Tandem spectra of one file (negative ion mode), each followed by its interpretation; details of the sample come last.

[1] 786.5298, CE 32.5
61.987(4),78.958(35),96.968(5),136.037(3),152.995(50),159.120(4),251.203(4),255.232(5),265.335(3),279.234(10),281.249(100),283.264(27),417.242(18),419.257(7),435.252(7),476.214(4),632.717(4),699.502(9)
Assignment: Likely formula C42H78NO10P ([M-H]-, ion C42H77NO10P-). Likely class: Glycerophospholipids. (p = 0.97). RT = 186 s.
Peaks: 152.995 C3H6O5P-; 255.232 C16H31O2-; 281.249 C18H33O2-; 283.264 C18H35O2-; 417.242 C21H38O6P-; 419.257 C21H40O6P-; 435.252 C21H40O7P-

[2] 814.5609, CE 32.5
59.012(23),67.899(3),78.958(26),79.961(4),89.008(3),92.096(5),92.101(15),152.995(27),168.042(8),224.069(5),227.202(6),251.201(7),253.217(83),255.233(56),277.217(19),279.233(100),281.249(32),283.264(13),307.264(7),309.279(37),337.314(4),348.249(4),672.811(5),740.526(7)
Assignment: Lipid: PC 16:1_18:2 (C42H78NO8P, [M+CH3COO]-). Double-bond positions are not determined. RT = 186 s.
Peaks: 152.995 C3H6O5P-; 224.069 C7H15NO5P-; 227.202 C14H27O2-; 251.201 C16H27O2-; 253.217 C16H29O2-; 255.233 C16H31O2-; 277.217 C18H29O2-; 279.233 C18H31O2-; 281.249 C18H33O2-; 283.264 C18H35O2-; 307.264 C20H35O2-; 309.279 C20H37O2-

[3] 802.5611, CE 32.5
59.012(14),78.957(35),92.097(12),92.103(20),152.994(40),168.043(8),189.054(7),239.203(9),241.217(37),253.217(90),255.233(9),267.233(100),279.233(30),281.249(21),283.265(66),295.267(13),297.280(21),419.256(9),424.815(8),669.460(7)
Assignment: Likely formula C42H80NO8P ([M+HCOO]-, ion C43H81NO10P-). Likely class: Glycerophospholipids. (p = 0.95). RT = 188 s.
Peaks: 168.043 C4H11NO4P-; 189.054 C4H14O6P-; 241.217 C15H29O2-; 253.217 C16H29O2-; 255.233 C16H31O2-; 267.233 C17H31O2-; 279.233 C18H31O2-; 281.249 C18H33O2-; 283.265 C18H35O2-; 297.280 C19H37O2-; 419.256 C21H40O6P-

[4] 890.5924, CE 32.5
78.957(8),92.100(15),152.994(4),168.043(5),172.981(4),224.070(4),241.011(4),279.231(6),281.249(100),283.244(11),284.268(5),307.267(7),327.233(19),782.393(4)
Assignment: Likely formula C48H82NO8P ([M+CH3COO]-, ion C50H85NO10P-). Likely class: Glycerophospholipids. (p = 0.94). RT = 191 s.
Peaks: 168.043 C4H11NO4P-; 224.070 C7H15NO5P-; 241.011 C6H10O8P-; 281.249 C18H33O2-; 283.244 C21H31-; 327.233 C22H31O2-

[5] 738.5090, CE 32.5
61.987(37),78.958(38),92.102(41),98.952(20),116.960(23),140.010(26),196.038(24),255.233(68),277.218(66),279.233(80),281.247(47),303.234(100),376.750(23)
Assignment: PE 36:4, C41H74NO8P, [M-H]-; phosphatidylethanolamine by its class-specific fragments. RT = 191 s.
Peaks: 196.038 C5H11NO5P-; 255.233 C16H31O2-; 277.218 C18H29O2-; 279.233 C18H31O2-; 303.234 C20H31O2-

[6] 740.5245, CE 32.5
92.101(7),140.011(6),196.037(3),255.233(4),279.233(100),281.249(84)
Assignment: phosphatidylethanolamine; PE 18:1_18:2; C41H76NO8P; [M-H]-. Double-bond positions are not determined. RT = 193 s.
Peaks: 140.011 C2H7NO4P-; 255.233 C16H31O2-; 279.233 C18H31O2-; 281.249 C18H33O2-

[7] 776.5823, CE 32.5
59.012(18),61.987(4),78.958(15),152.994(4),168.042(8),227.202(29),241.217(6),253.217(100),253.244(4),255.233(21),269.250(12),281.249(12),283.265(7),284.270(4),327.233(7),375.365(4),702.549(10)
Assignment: Composition C42H83NO9P-; not identified further. Likely class: Glycerophospholipids. (p = 0.99). RT = 194 s.
Peaks: 168.042 C4H11NO4P-; 227.202 C14H27O2-; 241.217 C15H29O2-; 253.217 C16H29O2-; 255.233 C16H31O2-; 281.249 C18H33O2-; 283.265 C18H35O2-; 327.233 C22H31O2-

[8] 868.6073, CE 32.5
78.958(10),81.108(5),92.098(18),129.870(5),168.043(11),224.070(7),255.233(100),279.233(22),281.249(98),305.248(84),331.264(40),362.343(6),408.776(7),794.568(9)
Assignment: PC 38:4, C46H84NO8P, [M+CH3COO]-; phosphatidylcholine by its class-specific fragments. Only the total of carbons and double bonds is known. RT = 195 s.
Peaks: 168.043 C4H11NO4P-; 224.070 C7H15NO5P-; 255.233 C16H31O2-; 279.233 C18H31O2-; 281.249 C18H33O2-; 305.248 C20H33O2-; 331.264 C22H35O2-; 362.343 C24H44NO-; 794.568 C45H81NO8P- loss of C3H6O2

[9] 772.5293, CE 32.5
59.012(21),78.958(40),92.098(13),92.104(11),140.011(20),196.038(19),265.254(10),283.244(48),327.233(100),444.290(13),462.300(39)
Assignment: Likely formula C45H76NO7P ([M-H]-, ion C45H75NO7P-). Likely class: Glycerophospholipids. (p = 0.99). RT = 195 s.
Peaks: 140.011 C6H4O4-•; 196.038 C5H11NO5P-; 265.254 C18H33O-; 283.244 C21H31-; 327.233 C22H31O2-

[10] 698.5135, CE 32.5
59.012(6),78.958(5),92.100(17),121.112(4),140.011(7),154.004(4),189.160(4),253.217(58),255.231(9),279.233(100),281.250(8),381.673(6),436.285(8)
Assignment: Likely formula C39H74NO7P ([M-H]-, ion C39H73NO7P-). Likely class: Glycerophospholipids. (p = 0.97). RT = 196 s.
Peaks: 140.011 C2H7NO4P-; 253.217 C16H29O2-; 279.233 C18H31O2-

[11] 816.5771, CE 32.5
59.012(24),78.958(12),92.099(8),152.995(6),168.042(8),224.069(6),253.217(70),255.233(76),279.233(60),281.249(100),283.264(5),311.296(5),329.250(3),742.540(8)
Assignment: Lipid: PC 34:2 (C42H80NO8P, [M+CH3COO]-). RT = 197 s.
Peaks: 152.995 C3H6O5P-; 168.042 C4H11NO4P-; 224.069 C7H15NO5P-; 253.217 C16H29O2-; 255.233 C16H31O2-; 279.233 C18H31O2-; 281.249 C18H33O2-; 283.264 C18H35O2-; 311.296 C20H39O2-; 742.540 C41H77NO8P- loss of C3H6O2

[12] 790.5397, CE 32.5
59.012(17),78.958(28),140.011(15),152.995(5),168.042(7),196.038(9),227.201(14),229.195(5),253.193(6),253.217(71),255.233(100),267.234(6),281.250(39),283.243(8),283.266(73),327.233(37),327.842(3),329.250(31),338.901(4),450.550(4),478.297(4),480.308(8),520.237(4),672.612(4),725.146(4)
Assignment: PE 40:6, C45H78NO8P, [M-H]-; phosphatidylethanolamine by its class-specific fragments. RT = 198 s.
Peaks: 140.011 C6H4O4-•; 152.995 C3H6O5P-; 196.038 C5H11NO5P-; 227.201 C14H27O2-; 229.195 C17H25-; 253.217 C16H29O2-; 255.233 C16H31O2-; 283.243 C21H31-; 327.233 C22H31O2-; 480.308 C23H47NO7P-

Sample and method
Species: Homo sapiens
Acquired on: Thermo Q Exactive Orbitrap
Preparation in this study: Frozen cell pellets extracted with cold methanol (2 million cells/mL), vortexed 30 min at 4 C, centrifuged. Reversed-phase C18 UHPLC on Q Exactive Orbitrap, positive and negative ion modes, full MS 125-1500 m/z plus top 10 MS2.
Strain: A375
Extract: methanol
Method: negative ion mode, C18 reversed phase
Material: melanoma cells
This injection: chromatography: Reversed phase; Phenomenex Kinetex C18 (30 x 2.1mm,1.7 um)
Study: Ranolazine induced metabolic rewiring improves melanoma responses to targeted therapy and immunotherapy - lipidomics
